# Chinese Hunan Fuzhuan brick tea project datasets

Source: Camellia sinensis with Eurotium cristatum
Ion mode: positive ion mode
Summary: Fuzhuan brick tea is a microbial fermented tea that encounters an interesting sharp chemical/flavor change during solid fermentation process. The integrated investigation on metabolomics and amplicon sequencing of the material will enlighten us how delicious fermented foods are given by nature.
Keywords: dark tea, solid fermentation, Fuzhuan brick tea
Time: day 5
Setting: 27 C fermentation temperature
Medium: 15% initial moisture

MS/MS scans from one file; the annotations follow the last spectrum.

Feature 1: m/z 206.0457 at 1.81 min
[206.047, 999] C5H13NNaO4S+ (precursor), [146.972, 229] C2H4NaO4S+ loss of C3H9N, [86.097, 111] C5H12N+, [128.997, 10]
Feature 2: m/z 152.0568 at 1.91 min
[152.057, 999] C5H6N5O+ (precursor), [135.030, 131] C5H3N4O+ loss of NH3, [110.035, 103] C4H4N3O+ loss of CH2N2, [128.046, 41], [134.046, 9] C5H4N5+ loss of H2O,
[109.052, 9] C4H5N4+ loss of HNCO
Feature 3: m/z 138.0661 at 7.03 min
[138.066, 999] C6H8N3O+ (precursor), [110.071, 457] C5H8N3+ loss of CO, [69.045, 227] C3H5N2+ loss of C3H3NO, [83.061, 176] C4H7N2+ loss of C2HNO, [114.971, 63],
[123.043, 56] C5H5N3O+•, [56.050, 49] C3H6N+ loss of C3H2N2O, [55.935, 32], [109.040, 30] C5H5N2O+ loss of CH3N, [128.951, 25],
[113.023, 25]
Feature 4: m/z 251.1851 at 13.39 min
[59.050, 999] C3H7O+, [117.091, 284] C6H13O2+, [251.185, 123] C12H27O5+ (precursor), [175.133, 72] C9H19O3+ loss of C3H8O2, [57.034, 72] C3H5O+,
[227.955, 19], [107.967, 12], [80.948, 12], [204.940, 11], [99.081, 11],
[115.076, 11]
Feature 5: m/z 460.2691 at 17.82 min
[119.086, 999] C9H11+, [415.212, 420] C24H31O6+ loss of C2H7N, [460.269, 338] C26H38NO6+ (precursor), [107.086, 246] C8H11+, [135.080, 163] C9H11O+,
[281.138, 78] C15H21O5+, [91.054, 75] C7H7+, [69.034, 54] C4H5O+, [83.049, 27], [85.028, 22],
[117.070, 20], [133.065, 18], [105.070, 15], [57.034, 15]
Feature 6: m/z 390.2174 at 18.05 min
[322.155, 999] C19H20N3O2+ loss of C5H8, [334.156, 506] C20H20N3O2+ loss of C4H8, [390.217, 330] C24H28N3O2+ (precursor), [69.070, 260] C5H9+, [254.092, 172] C14H12N3O2+,
[266.093, 152] C15H12N3O2+, [321.148, 109] C19H19N3O2+•, [155.061, 108] C10H7N2+, [157.077, 63] C10H9N2+, [169.077, 53] C11H9N2+,
[156.069, 33], [238.098, 30], [207.092, 26], [226.098, 25]
Feature 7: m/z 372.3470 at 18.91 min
[354.337, 999] C22H44NO2+ loss of H2O, [355.321, 484] C22H43O3+ loss of NH3, [55.055, 317] C4H7+, [69.070, 317] C5H9+, [81.070, 306] C6H9+,
[336.326, 287] C22H42NO+ loss of 2 H2O, [57.070, 283] C4H9+, [319.301, 272] C22H39O+ loss of 2 H2O + NH3, [83.086, 228] C6H11+, [95.086, 204] C7H11+,
[67.054, 191] C5H7+, [372.345, 189] C22H46NO3+ (precursor), [337.311, 178] C22H41O2+ loss of H2O + NH3, [97.101, 176] C7H13+

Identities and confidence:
1 (206.0457): C5H13NNaO4S+; most likely C5H13NO4S as [M+Na]+. No structure assigned.
Candidates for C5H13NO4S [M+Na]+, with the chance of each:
choline sulfate, C[N+](C)(C)CCOS(=O)(=O)[O-], p=0.39
not listed, p=0.61
2 (152.0568): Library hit: guanine; C5H5N5O; [M+H]+; Nc1nc2nc[nH]c2c(=O)[nH]1.
3 (138.0661): Composition C6H8N3O+; not identified further.
4 (251.1851): C12H27O5+; most likely C12H26O5 as [M+H]+. No structure assigned.
Candidates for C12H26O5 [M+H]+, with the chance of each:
Tetrapropylene glycol, CC(O)COC(C)COC(C)COC(C)CO, p=0.54
CC(O)COCC(C)OC(C)COCC(C)O, p=0.07
1-[2-[2-(2-hydroxypropoxy)propoxy]propoxy]propan-2-ol, CC(O)COCC(C)OCC(C)OCC(C)O, p=0.06
3-[3-[3-(3-hydroxypropoxy)propoxy]propoxy]propan-1-ol, OCCCOCCCOCCCOCCCO, p=0.04
not listed, p=0.29
5 (460.2691): The ion is best explained as C26H38NO6+.
6 (390.2174): C24H28N3O2+; most likely C24H27N3O2 as [M+H]+. No structure assigned.
Candidates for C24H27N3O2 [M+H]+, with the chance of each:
C=CC(C)(C)c1[nH]c2c(CC=C(C)C)cccc2c1C=c1nc(O)c(=C)[nH]c1=O, p=0.11
C=CC(C)(C)c1[nH]c2ccc(CC=C(C)C)cc2c1C=c1nc(O)c(=C)[nH]c1=O, p=0.05
not listed, p=0.84
7 (372.3470): C22H46NO3+; most likely C22H45NO3 as [M+H]+. No structure assigned.
